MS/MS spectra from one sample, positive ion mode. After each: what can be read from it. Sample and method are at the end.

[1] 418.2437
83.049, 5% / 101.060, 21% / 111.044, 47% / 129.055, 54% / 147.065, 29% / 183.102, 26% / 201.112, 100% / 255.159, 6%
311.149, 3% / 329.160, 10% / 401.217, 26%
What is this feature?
Level 3: C20H32O8 | [M+NH4]+ | (AA-BD)2 cylic or isomer | O=C1CCCCC(=O)OCCCCOC(=O)CCCCC(=O)OCCCCO1. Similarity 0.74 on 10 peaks. Elutes at 10.2 min.
Annotated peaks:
  401.217 = C20H33O8+ (loss of NH3)
  255.159 = C14H23O4+
  201.112 = C10H17O4+
  183.102 = C10H15O3+
  147.065 = C6H11O4+
  129.055 = C6H9O3+
  111.044 = C6H7O2+
  101.060 = C5H9O2+
  83.049 = C5H7O+

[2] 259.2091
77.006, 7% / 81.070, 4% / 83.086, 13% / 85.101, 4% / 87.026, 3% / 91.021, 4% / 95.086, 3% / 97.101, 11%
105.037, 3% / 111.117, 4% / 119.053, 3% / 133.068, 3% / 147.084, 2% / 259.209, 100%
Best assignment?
C15H31OS+; most likely C15H30OS as [M+H]+. No structure assigned. Elutes at 10.5 min.
Annotated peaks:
  259.209 = C15H31OS+ (precursor)
  147.084 = C7H15OS+
  133.068 = C6H13OS+
  119.053 = C5H11OS+
  111.117 = C8H15+
  105.037 = C4H9OS+
  97.101 = C7H13+
  95.086 = C7H11+
  91.021 = C3H7OS+
  87.026 = C4H7S+
  85.101 = C6H13+
  83.086 = C6H11+
  81.070 = C6H9+
  77.006 = C2H5OS+

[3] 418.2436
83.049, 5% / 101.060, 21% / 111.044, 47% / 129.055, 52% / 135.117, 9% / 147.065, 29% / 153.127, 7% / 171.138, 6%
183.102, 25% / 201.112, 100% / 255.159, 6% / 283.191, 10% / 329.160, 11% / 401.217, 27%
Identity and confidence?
Ion formula C20H36NO8+; adduct and structure open. Elutes at 10.5 min.
Annotated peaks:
  401.217 = C20H33O8+ (loss of NH3)
  329.160 = C16H25O7+ (loss of C4H11NO)
  283.191 = C16H27O4+
  255.159 = C14H23O4+
  201.112 = C10H17O4+
  183.102 = C10H15O3+
  171.138 = C10H19O2+
  153.127 = C10H17O+
  147.065 = C6H11O4+
  135.117 = C10H15+
  129.055 = C6H9O3+
  111.044 = C6H7O2+
  101.060 = C5H9O2+
  83.049 = C5H7O+

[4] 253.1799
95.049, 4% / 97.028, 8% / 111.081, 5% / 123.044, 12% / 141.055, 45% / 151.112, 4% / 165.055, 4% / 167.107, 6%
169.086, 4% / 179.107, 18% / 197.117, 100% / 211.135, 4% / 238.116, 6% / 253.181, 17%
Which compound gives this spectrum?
Ion formula C15H25O3+; adduct and structure open. Elutes at 10.0 min.
Annotated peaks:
  253.181 = C15H25O3+ (precursor)
  197.117 = C11H17O3+ (loss of C4H8)
  179.107 = C11H15O2+ (loss of C4H10O)
  169.086 = C9H13O3+ (loss of C6H12)
  167.107 = C10H15O2+ (loss of C5H10O)
  141.055 = C7H9O3+
  123.044 = C7H7O2+
  111.081 = C7H11O+
  97.028 = C5H5O2+
  95.049 = C6H7O+

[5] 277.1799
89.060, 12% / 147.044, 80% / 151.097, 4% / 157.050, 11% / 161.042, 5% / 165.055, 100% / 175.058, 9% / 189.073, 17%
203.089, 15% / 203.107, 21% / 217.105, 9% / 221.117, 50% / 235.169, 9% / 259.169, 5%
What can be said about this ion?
Ion formula C17H25O3+; adduct and structure open. Elutes at 10.1 min.
Annotated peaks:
  259.169 = C17H23O2+ (loss of H2O)
  235.169 = C15H23O2+ (loss of C2H2O)
  221.117 = C13H17O3+ (loss of C4H8)
  203.107 = C13H15O2+ (loss of C4H10O)
  165.055 = C9H9O3+
  147.044 = C9H7O2+

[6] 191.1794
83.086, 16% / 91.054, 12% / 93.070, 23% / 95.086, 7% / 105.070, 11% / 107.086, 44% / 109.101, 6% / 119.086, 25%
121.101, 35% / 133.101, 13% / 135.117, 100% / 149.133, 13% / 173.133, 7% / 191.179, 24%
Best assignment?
Ion formula C14H23+; adduct and structure open. Elutes at 9.9 min.
Annotated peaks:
  191.179 = C14H23+ (precursor)
  149.133 = C11H17+ (loss of C3H6)
  135.117 = C10H15+ (loss of C4H8)
  133.101 = C10H13+ (loss of C4H10)
  121.101 = C9H13+ (loss of C5H10)
  119.086 = C9H11+ (loss of C5H12)
  109.101 = C8H13+ (loss of C6H10)
  107.086 = C8H11+ (loss of C6H12)
  105.070 = C8H9+ (loss of C6H14)
  95.086 = C7H11+ (loss of C7H12)
  93.070 = C7H9+ (loss of C7H14)
  91.054 = C7H7+
  83.086 = C6H11+

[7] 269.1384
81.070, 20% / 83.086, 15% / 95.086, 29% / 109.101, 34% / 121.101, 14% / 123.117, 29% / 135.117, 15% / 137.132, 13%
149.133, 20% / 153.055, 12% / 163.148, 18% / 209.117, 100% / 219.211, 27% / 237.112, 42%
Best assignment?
Ion formula C14H21O5+; adduct and structure open. Elutes at 10.2 min.
Annotated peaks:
  237.112 = C13H17O4+ (loss of CH4O)
  209.117 = C12H17O3+ (loss of C2H4O2)
  163.148 = C12H19+
  153.055 = C8H9O3+
  149.133 = C11H17+
  137.132 = C10H17+
  135.117 = C10H15+
  123.117 = C9H15+
  121.101 = C9H13+
  109.101 = C8H13+
  95.086 = C7H11+
  83.086 = C6H11+
  81.070 = C6H9+

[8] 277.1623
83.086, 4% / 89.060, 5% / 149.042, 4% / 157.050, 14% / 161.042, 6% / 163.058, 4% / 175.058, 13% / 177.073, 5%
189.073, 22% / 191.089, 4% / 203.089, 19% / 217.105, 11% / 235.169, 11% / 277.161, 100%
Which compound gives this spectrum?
Ion formula C17H25OS+; adduct and structure open. Elutes at 10.1 min.
Annotated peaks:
  277.161 = C17H25OS+ (precursor)
  217.105 = C14H17S+ (loss of C3H8O)
  203.089 = C13H15S+ (loss of C4H10O)
  191.089 = C12H15S+ (loss of C5H10O)
  189.073 = C12H13S+ (loss of C5H12O)
  177.073 = C11H13S+
  175.058 = C11H11S+
  163.058 = C10H11S+
  161.042 = C10H9S+
  149.042 = C9H9S+
  83.086 = C6H11+

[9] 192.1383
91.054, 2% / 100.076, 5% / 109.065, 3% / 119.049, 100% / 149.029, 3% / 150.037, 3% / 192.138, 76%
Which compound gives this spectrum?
Ion formula C12H18NO+; adduct and structure open. Likely class: Benzene and substituted derivatives. Elutes at 10.1 min.
Annotated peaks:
  192.138 = C12H18NO+ (precursor)
  119.049 = C8H7O+ (loss of C4H11N)
  100.076 = C5H10NO+ (loss of C7H8)

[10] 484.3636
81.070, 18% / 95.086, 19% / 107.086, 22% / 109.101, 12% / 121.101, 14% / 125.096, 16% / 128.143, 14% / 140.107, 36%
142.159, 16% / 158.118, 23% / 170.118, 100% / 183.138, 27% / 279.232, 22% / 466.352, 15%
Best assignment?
C27H50NO6+; most likely C27H49NO6 as [M+H]+. No structure assigned. Elutes at 10.1 min.
Annotated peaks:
  279.232 = C18H31O2+
  183.138 = C11H19O2+
  170.118 = C9H16NO2+
  158.118 = C8H16NO2+
  142.159 = C9H20N+
  140.107 = C8H14NO+
  128.143 = C8H18N+
  125.096 = C8H13O+
  121.101 = C9H13+
  109.101 = C8H13+
  107.086 = C8H11+
  95.086 = C7H11+
  81.070 = C6H9+

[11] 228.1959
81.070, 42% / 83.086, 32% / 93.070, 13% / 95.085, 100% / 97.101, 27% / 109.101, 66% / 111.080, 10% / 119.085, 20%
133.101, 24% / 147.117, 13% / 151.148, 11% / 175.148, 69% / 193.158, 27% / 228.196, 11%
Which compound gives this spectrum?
Ion formula C13H26NO2+; adduct and structure open. Likely class: Fatty Acyls. Elutes at 10.3 min.
Annotated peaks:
  228.196 = C13H26NO2+ (precursor)
  193.158 = C13H21O+ (loss of H2O + NH3)
  175.148 = C13H19+ (loss of 2 H2O + NH3)
  151.148 = C11H19+ (loss of C2H7NO2)
  147.117 = C11H15+ (loss of C2H11NO2)
  133.101 = C10H13+ (loss of C3H13NO2)
  119.085 = C9H11+
  111.080 = C7H11O+
  109.101 = C8H13+
  97.101 = C7H13+
  95.085 = C7H11+
  93.070 = C7H9+
  83.086 = C6H11+
  81.070 = C6H9+

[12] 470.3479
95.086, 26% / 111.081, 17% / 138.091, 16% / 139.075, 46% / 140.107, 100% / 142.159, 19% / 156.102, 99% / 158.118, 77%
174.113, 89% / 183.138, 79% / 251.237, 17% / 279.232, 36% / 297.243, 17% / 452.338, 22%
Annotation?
Ion formula C26H48NO6+; adduct and structure open. Elutes at 9.9 min.
Annotated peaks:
  452.338 = C26H46NO5+ (loss of H2O)
  297.243 = C18H33O3+
  279.232 = C18H31O2+
  251.237 = C17H31O+
  183.138 = C11H19O2+
  174.113 = C8H16NO3+
  158.118 = C8H16NO2+
  156.102 = C8H14NO2+
  142.159 = C9H20N+
  140.107 = C8H14NO+
  139.075 = C8H11O2+
  138.091 = C8H12NO+
  111.081 = C7H11O+
  95.086 = C7H11+

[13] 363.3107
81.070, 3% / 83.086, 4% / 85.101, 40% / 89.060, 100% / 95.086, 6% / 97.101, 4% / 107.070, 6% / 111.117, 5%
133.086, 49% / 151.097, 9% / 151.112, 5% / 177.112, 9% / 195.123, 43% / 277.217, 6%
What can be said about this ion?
Ion formula C20H43O5+; adduct and structure open. Likely class: Organooxygen compounds. Elutes at 10.8 min.
Annotated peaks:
  195.123 = C8H19O5+
  151.112 = C10H15O+
  151.097 = C6H15O4+
  111.117 = C8H15+
  107.070 = C4H11O3+
  97.101 = C7H13+
  95.086 = C7H11+
  85.101 = C6H13+
  83.086 = C6H11+

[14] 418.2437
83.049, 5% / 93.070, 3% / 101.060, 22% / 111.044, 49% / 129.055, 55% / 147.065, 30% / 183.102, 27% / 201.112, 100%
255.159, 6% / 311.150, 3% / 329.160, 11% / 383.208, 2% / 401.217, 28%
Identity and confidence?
Formula C20H32O8, ion [M+NH4]+. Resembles (AA-BD)2 cylic (O=C1CCCCC(=O)OCCCCOC(=O)CCCCC(=O)OCCCCO1) but not peak for peak; possibly an isomer. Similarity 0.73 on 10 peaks. Elutes at 10.7 min.
Annotated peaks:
  401.217 = C20H33O8+ (loss of NH3)
  255.159 = C14H23O4+
  201.112 = C10H17O4+
  183.102 = C10H15O3+
  147.065 = C6H11O4+
  129.055 = C6H9O3+
  111.044 = C6H7O2+
  101.060 = C5H9O2+
  83.049 = C5H7O+

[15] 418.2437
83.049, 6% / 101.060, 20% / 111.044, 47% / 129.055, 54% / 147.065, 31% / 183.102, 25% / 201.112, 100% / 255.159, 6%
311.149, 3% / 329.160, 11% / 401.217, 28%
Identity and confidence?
[M+NH4]+ of C20H32O8. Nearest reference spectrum (AA-BD)2 cylic, O=C1CCCCC(=O)OCCCCOC(=O)CCCCC(=O)OCCCCO1; the fit is partial, so an isomer is as likely. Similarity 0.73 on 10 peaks. Elutes at 10.4 min.
Annotated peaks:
  401.217 = C20H33O8+ (loss of NH3)
  255.159 = C14H23O4+
  201.112 = C10H17O4+
  183.102 = C10H15O3+
  147.065 = C6H11O4+
  129.055 = C6H9O3+
  111.044 = C6H7O2+
  101.060 = C5H9O2+
  83.049 = C5H7O+

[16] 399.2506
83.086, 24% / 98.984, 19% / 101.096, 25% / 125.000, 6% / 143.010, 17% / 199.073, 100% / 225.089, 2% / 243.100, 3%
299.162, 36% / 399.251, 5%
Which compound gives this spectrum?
Tri(butoxyethyl)phosphate, C18H39O7P, [M+H]+, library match (level 2). SMILES CCCCOCCOP(=O)(OCCOCCCC)OCCOCCCC. Belongs to Organic phosphoric acids and derivatives. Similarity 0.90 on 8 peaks. Elutes at 10.5 min.
Annotated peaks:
  399.251 = C18H40O7P+ (precursor)
  299.162 = C12H28O6P+ (*OP(=O)(OCCOCCCC)OCCOCCCC)
  243.100 = C8H20O6P+
  225.089 = C8H18O5P+
  199.073 = C6H16O5P+
  143.010 = C2H8O5P+
  125.000 = C2H6O4P+
  101.096 = C6H13O+ (*CCOCCCC)
  98.984 = H4O4P+
  83.086 = C6H11+

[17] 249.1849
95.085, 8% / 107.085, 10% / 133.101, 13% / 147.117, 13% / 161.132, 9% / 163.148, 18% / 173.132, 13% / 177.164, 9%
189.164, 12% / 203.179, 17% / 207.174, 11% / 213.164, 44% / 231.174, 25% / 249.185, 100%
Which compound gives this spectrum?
Ion formula C16H25O2+; adduct and structure open. Elutes at 10.0 min.
Annotated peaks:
  249.185 = C16H25O2+ (precursor)
  231.174 = C16H23O+ (loss of H2O)
  213.164 = C16H21+ (loss of 2 H2O)
  207.174 = C14H23O+ (loss of C2H2O)
  203.179 = C15H23+ (loss of CH2O2)
  189.164 = C14H21+ (loss of C2H4O2)
  177.164 = C13H21+ (loss of C3H4O2)
  173.132 = C13H17+ (loss of C3H8O2)
  163.148 = C12H19+ (loss of C4H6O2)
  161.132 = C12H17+ (loss of C4H8O2)
  147.117 = C11H15+
  133.101 = C10H13+
  107.085 = C8H11+
  95.085 = C7H11+

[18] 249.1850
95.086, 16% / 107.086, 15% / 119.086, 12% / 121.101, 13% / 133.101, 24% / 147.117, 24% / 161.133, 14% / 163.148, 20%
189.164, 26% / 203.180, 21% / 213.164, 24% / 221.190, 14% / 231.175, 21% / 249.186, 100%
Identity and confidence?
Ion formula C16H25O2+; adduct and structure open. Elutes at 10.1 min.
Annotated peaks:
  249.186 = C16H25O2+ (precursor)
  231.175 = C16H23O+ (loss of H2O)
  221.190 = C15H25O+ (loss of CO)
  213.164 = C16H21+ (loss of 2 H2O)
  203.180 = C15H23+ (loss of CH2O2)
  189.164 = C14H21+ (loss of C2H4O2)
  163.148 = C12H19+ (loss of C4H6O2)
  161.133 = C12H17+ (loss of C4H8O2)
  147.117 = C11H15+
  133.101 = C10H13+
  121.101 = C9H13+
  119.086 = C9H11+
  107.086 = C8H11+
  95.086 = C7H11+

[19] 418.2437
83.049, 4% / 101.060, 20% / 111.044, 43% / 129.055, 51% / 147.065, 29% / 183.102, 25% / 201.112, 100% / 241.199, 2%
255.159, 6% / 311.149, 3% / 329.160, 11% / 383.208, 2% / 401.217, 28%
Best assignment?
Level 3: C20H32O8 | [M+NH4]+ | (AA-BD)2 cylic or isomer | O=C1CCCCC(=O)OCCCCOC(=O)CCCCC(=O)OCCCCO1. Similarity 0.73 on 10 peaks. Elutes at 10.6 min.
Annotated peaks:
  401.217 = C20H33O8+ (loss of NH3)
  255.159 = C14H23O4+
  201.112 = C10H17O4+
  183.102 = C10H15O3+
  147.065 = C6H11O4+
  129.055 = C6H9O3+
  111.044 = C6H7O2+
  101.060 = C5H9O2+
  83.049 = C5H7O+

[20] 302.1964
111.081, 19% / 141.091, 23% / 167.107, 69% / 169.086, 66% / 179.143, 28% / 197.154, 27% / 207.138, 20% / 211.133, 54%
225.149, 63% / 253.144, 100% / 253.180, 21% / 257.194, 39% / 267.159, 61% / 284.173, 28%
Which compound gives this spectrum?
C15H28NO5+; most likely C15H24O5 as [M+NH4]+. No structure assigned. Elutes at 10.1 min.
Annotated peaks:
  267.159 = C15H23O4+ (loss of H2O + NH3)
  253.144 = C14H21O4+ (loss of CH7NO)
  225.149 = C13H21O3+ (loss of C2H7NO2)
  211.133 = C12H19O3+ (loss of C3H9NO2)
  207.138 = C13H19O2+ (loss of C2H9NO3)
  197.154 = C12H21O2+
  179.143 = C12H19O+
  169.086 = C9H13O3+
  167.107 = C10H15O2+
  141.091 = C8H13O2+
  111.081 = C7H11O+

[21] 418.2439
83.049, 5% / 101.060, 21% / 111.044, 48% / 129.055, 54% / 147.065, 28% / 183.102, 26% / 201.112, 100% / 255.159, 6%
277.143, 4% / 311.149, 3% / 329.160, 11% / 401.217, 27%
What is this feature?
[M+NH4]+ of C20H32O8. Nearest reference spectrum (AA-BD)2 cylic, C1(=O)CCCCC(=O)OCCCCOC(=O)CCCCC(=O)OCCCCO1; the fit is partial, so an isomer is as likely. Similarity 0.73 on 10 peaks. Elutes at 10.1 min.
Annotated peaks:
  401.217 = C20H33O8+ (loss of NH3)
  255.159 = C14H23O4+
  201.112 = C10H17O4+
  183.102 = C10H15O3+
  147.065 = C6H11O4+
  129.055 = C6H9O3+
  111.044 = C6H7O2+
  101.060 = C5H9O2+
  83.049 = C5H7O+

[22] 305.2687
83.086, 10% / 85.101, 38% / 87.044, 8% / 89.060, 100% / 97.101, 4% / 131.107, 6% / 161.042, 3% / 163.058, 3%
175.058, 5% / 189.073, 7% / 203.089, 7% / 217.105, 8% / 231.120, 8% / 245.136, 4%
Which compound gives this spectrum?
C17H37O4+; most likely C17H36O4 as [M+H]+. No structure assigned. Likely class: Organooxygen compounds. Elutes at 10.7 min.
Annotated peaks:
  131.107 = C7H15O2+
  97.101 = C7H13+
  87.044 = C4H7O2+
  85.101 = C6H13+
  83.086 = C6H11+
Structure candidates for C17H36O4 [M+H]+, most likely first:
  CCCCCCCCCCOCCOCCOCC(C)O (in silico) (17%)
  CCCCCCCCCCOCCOCCOCCCO (in silico) (3%)
  not listed (80%)

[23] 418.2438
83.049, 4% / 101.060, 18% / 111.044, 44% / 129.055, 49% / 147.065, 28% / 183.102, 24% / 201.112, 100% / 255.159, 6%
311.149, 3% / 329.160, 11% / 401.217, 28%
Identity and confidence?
[M+NH4]+ of C20H32O8. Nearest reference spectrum (AA-BD)2 cylic, O1CCCCOC(=O)CCCCC(=O)OCCCCOC(=O)CCCCC1=O; the fit is partial, so an isomer is as likely. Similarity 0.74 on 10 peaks. Elutes at 10.8 min.
Annotated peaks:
  401.217 = C20H33O8+ (loss of NH3)
  255.159 = C14H23O4+
  201.112 = C10H17O4+
  183.102 = C10H15O3+
  147.065 = C6H11O4+
  129.055 = C6H9O3+
  111.044 = C6H7O2+
  101.060 = C5H9O2+
  83.049 = C5H7O+

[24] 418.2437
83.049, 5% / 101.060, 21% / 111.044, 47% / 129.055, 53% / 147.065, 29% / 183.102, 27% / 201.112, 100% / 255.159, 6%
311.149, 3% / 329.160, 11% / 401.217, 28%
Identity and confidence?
[M+NH4]+ of C20H32O8. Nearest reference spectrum (AA-BD)2 cylic, O=C1CCCCC(=O)OCCCCOC(=O)CCCCC(=O)OCCCCO1; the fit is partial, so an isomer is as likely. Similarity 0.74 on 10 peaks. Elutes at 10.3 min.
Annotated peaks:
  401.217 = C20H33O8+ (loss of NH3)
  255.159 = C14H23O4+
  201.112 = C10H17O4+
  183.102 = C10H15O3+
  147.065 = C6H11O4+
  129.055 = C6H9O3+
  111.044 = C6H7O2+
  101.060 = C5H9O2+
  83.049 = C5H7O+

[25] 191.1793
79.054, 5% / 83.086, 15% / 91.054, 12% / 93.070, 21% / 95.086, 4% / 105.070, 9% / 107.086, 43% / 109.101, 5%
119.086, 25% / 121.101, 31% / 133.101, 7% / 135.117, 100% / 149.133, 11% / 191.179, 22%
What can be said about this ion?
Ion formula C14H23+; adduct and structure open. Possibly formed in the source. Elutes at 9.8 min.
Annotated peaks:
  191.179 = C14H23+ (precursor)
  149.133 = C11H17+ (loss of C3H6)
  135.117 = C10H15+ (loss of C4H8)
  133.101 = C10H13+ (loss of C4H10)
  121.101 = C9H13+ (loss of C5H10)
  119.086 = C9H11+ (loss of C5H12)
  109.101 = C8H13+ (loss of C6H10)
  107.086 = C8H11+ (loss of C6H12)
  105.070 = C8H9+ (loss of C6H14)
  95.086 = C7H11+ (loss of C7H12)
  93.070 = C7H9+ (loss of C7H14)
  91.054 = C7H7+
  83.086 = C6H11+
  79.054 = C6H7+

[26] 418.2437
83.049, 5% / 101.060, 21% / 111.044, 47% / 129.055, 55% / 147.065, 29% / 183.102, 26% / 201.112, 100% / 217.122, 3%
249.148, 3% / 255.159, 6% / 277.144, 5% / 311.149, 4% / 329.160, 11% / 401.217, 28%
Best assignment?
Ion formula C20H36NO8+; adduct and structure open. Elutes at 10.0 min.
Annotated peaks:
  401.217 = C20H33O8+ (loss of NH3)
  329.160 = C16H25O7+ (loss of C4H11NO)
  255.159 = C14H23O4+
  201.112 = C10H17O4+
  183.102 = C10H15O3+
  147.065 = C6H11O4+
  129.055 = C6H9O3+
  111.044 = C6H7O2+
  101.060 = C5H9O2+
  83.049 = C5H7O+

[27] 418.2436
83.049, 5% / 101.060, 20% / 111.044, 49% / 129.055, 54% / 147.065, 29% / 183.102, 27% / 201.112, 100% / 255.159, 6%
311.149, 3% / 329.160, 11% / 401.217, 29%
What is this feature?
Formula C20H32O8, ion [M+NH4]+. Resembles (AA-BD)2 cylic (O=C1CCCCC(=O)OCCCCOC(=O)CCCCC(=O)OCCCCO1) but not peak for peak; possibly an isomer. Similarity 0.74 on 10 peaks. Elutes at 9.9 min.
Annotated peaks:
  401.217 = C20H33O8+ (loss of NH3)
  255.159 = C14H23O4+
  201.112 = C10H17O4+
  183.102 = C10H15O3+
  147.065 = C6H11O4+
  129.055 = C6H9O3+
  111.044 = C6H7O2+
  101.060 = C5H9O2+
  83.049 = C5H7O+

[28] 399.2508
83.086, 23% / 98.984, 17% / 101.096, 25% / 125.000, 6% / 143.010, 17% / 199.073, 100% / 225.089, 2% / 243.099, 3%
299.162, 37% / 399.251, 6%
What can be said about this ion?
[M+H]+ of Tri(butoxyethyl)phosphate (C18H39O7P); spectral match. CCCCOCCOP(=O)(OCCOCCCC)OCCOCCCC. Belongs to Organic acids and derivatives / Organic phosphoric acids and derivatives. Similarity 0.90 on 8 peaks. Elutes at 10.6 min.
Annotated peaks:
  399.251 = C18H40O7P+ (precursor)
  299.162 = C12H28O6P+ (*OP(=O)(OCCOCCCC)OCCOCCCC)
  243.099 = C8H20O6P+
  225.089 = C8H18O5P+
  199.073 = C6H16O5P+
  143.010 = C2H8O5P+
  125.000 = C2H6O4P+
  101.096 = C6H13O+ (*CCOCCCC)
  98.984 = H4O4P+
  83.086 = C6H11+

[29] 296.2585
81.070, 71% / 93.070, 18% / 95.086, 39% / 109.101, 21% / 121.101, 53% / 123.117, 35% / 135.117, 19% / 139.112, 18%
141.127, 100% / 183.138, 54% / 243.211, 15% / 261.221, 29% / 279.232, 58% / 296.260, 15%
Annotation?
Ion formula C18H34NO2+; adduct and structure open. Elutes at 10.3 min.
Annotated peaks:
  296.260 = C18H34NO2+ (precursor)
  279.232 = C18H31O2+ (loss of NH3)
  261.221 = C18H29O+ (loss of H2O + NH3)
  243.211 = C18H27+ (loss of 2 H2O + NH3)
  183.138 = C11H19O2+
  141.127 = C9H17O+
  139.112 = C9H15O+
  135.117 = C10H15+
  123.117 = C9H15+
  121.101 = C9H13+
  109.101 = C8H13+
  95.086 = C7H11+
  93.070 = C7H9+
  81.070 = C6H9+

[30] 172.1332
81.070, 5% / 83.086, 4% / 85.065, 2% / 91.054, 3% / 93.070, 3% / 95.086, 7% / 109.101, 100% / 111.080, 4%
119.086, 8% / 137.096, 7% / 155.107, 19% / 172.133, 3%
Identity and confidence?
C9H18NO2+; most likely C9H14O2 as [M+NH4]+. No structure assigned. Elutes at 10.4 min.
Annotated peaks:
  172.133 = C9H18NO2+ (precursor)
  155.107 = C9H15O2+ (loss of NH3)
  137.096 = C9H13O+ (loss of H2O + NH3)
  119.086 = C9H11+ (loss of 2 H2O + NH3)
  111.080 = C7H11O+ (loss of C2H7NO)
  109.101 = C8H13+ (loss of CH5NO2)
  95.086 = C7H11+ (loss of C2H7NO2)
  83.086 = C6H11+ (loss of C3H7NO2)
  81.070 = C6H9+ (loss of C3H9NO2)

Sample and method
Source given for the study: environmental samples
Instrument: Q Exactive
Study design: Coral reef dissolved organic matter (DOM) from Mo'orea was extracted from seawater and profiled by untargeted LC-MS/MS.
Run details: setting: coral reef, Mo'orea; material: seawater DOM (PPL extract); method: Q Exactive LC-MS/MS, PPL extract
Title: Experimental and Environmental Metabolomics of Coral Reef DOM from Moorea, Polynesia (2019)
